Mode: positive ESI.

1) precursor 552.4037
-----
104.107,15.7 <C5H14NO+>;
115.118,8.0;
124.999,9.1 <C2H6O4P+>;
154.938,8.3 <CO7P+>;
163.013,8.9;
172.108,7.5;
173.083,7.3;
184.073,76.8 <C5H15NO4P+>;
223.099,8.0;
285.139,7.3;
302.182,9.6;
303.185,8.2;
316.703,7.3;
319.173,7.3;
323.194,34.3;
324.205,12.8;
339.185,7.9;
369.332,14.2 <C23H45O3+>;
393.264,8.3;
445.256,7.9;
534.393,8.0 <C28H57NO6P+>;
552.402,100.0 <C28H59NO7P+ (precursor)>
-----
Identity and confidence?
Fragments are those of a lysophosphatidylcholine. Mass fits LPC 20:0, C28H58NO7P, as [M+H]+. Retention time: 11.2 min.

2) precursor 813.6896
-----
132.986,4.4;
172.115,4.5;
184.072,100.0 <C5H15NO4P+>;
186.079,9.6;
208.010,5.1;
329.263,4.4;
361.075,7.5;
361.264,5.2;
393.323,4.8;
412.149,5.0;
417.284,4.5;
439.134,12.5;
475.313,9.2 <C25H48O6P+>;
508.333,4.8;
628.522,4.7;
660.148,4.8;
738.541,5.5;
741.698,4.4;
809.536,5.3;
809.652,4.4;
811.660,5.7;
813.679,25.5 <C47H94N2O6P+ (precursor)>
-----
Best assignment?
Fragments are those of a sphingomyelin. Mass fits SM 42:2;O2, C47H93N2O6P, as [M+H]+. Retention time: 11.4 min.

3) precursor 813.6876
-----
124.999,16.0;
184.073,100.0 <C5H15NO4P+>;
194.935,9.3;
227.214,9.3 <C13H27N2O+>;
265.280,8.8;
289.003,10.6;
327.225,12.9;
328.232,10.0;
330.170,9.0;
338.273,8.7;
359.247,9.1;
439.123,9.3;
447.280,11.3;
453.326,9.5;
487.282,8.8;
491.292,9.5;
492.312,9.8;
494.341,8.7;
509.314,16.3;
512.308,15.2;
539.076,8.8;
649.540,10.1
-----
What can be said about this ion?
sphingomyelin; SM 42:2;O2; C47H93N2O6P; [M+H]+. Retention time: 10.3 min.

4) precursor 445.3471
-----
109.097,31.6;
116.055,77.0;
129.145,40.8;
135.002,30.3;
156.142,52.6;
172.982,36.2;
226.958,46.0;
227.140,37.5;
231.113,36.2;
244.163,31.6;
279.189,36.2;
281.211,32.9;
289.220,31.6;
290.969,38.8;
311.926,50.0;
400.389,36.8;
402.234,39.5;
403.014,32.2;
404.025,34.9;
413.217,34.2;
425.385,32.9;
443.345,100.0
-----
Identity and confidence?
Unknown. Retention time: 14.1 min.

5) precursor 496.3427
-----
104.108,12.4 <C5H14NO+>;
124.999,6.3 <C2H6O4P+>;
166.066,3.3 <C12H8N+>;
173.081,4.9 <C8H13O4+>;
184.073,68.8 <C5H15NO4P+>;
185.073,4.4;
199.128,3.1;
203.045,3.3 <C8H12O4P+>;
302.130,3.0;
358.207,3.7;
370.273,3.5 <C17H41NO5P+>;
410.974,3.6;
421.915,3.9;
423.891,3.2;
434.060,3.2;
435.712,3.0;
450.001,3.1;
473.568,3.4;
478.329,5.6 <C24H49NO6P+>;
493.282,3.3;
494.357,3.6;
496.337,100.0 <C24H51NO7P+ (precursor)>
-----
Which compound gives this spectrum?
Level 3: LPC 16:0 | C24H50NO7P | [M+H]+. Retention time: 9.1 min.

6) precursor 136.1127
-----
106.064,11.5 <C7H8N+>;
115.056,11.3;
120.080,13.9 <C8H10N+>;
121.090,56.2;
134.096,13.4;
136.112,100.0 <C9H14N+ (precursor)>
-----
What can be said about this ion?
Composition C9H14N+; not identified further. (p = 1.00). Retention time: 8.6 min.

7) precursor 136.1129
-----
91.051,3.9;
92.049,4.8 <C6H6N+>;
96.068,4.6;
103.052,4.9;
106.064,9.9 <C7H8N+>;
116.053,5.2;
117.059,4.3;
120.082,16.5 <C8H10N+>;
120.986,5.1;
121.089,57.5;
122.091,5.0;
132.083,4.5;
133.085,4.8;
134.096,16.5;
136.111,100.0 <C9H14N+ (precursor)>
-----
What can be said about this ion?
Composition C9H14N+; not identified further. Likely class: Pyridines and derivatives. (p = 1.00). Retention time: 12.4 min.

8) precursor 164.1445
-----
105.061,1.8;
117.053,1.3;
117.070,1.4;
118.059,1.3;
120.081,1.8 <C8H10N+>;
123.105,1.5;
131.071,1.4;
133.087,1.8;
134.097,21.7 <C9H12N+>;
134.989,2.0;
135.105,40.8;
136.109,6.4;
137.085,1.9;
146.097,1.3;
147.104,1.3;
148.114,5.8;
149.121,7.0;
150.881,1.2;
162.108,1.2;
162.129,4.5;
164.144,100.0 <C11H18N+ (precursor)>
-----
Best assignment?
C11H18N+; most likely C11H17N as [M+H]+. No structure assigned. Likely class: Pyridines and derivatives. (p = 0.97). Retention time: 14.5 min.

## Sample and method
Source given for the study: mixed oral bacterial isolates
Mass spectrometer: maXis
Sample: material: biofilm extract
Title: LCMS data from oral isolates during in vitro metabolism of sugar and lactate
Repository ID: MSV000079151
